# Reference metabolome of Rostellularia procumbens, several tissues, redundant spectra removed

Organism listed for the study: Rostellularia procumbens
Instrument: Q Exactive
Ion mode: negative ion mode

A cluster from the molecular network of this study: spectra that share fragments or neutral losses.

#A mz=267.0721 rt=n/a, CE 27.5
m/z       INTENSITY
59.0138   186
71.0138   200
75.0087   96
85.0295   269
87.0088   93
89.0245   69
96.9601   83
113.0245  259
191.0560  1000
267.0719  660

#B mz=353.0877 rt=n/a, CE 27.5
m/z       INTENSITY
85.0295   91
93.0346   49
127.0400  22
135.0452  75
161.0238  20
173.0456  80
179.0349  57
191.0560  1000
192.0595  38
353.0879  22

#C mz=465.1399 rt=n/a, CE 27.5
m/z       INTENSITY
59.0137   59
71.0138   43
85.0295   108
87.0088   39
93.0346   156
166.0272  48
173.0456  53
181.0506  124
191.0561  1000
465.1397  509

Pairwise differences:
C = B +C6H8O2 (112.0522)
B = A +C7H2 (86.0156)

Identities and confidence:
B: Losses: C9H6O3 (a caffeoyl unit) to 191.0560. Characteristic ions: 191.0560 quinate. Neutral formula C16H18O9 ([M-H]-); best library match Chlorogenic Acid, SMILES O=C(C=Cc1ccc(O)c(O)c1)OC1CC(O)(C(=O)O)CC(O)C1O. The isomer 1-Caffeoylquinic acid (O=C(C=Cc1ccc(O)c(O)c1)OC1(C(=O)O)CC(O)C(O)C(O)C1) fits about as well.
C: Likely formula C22H26O11 ([M-H]-, ion C22H25O11-).
A: The ion is C9H15O9-.
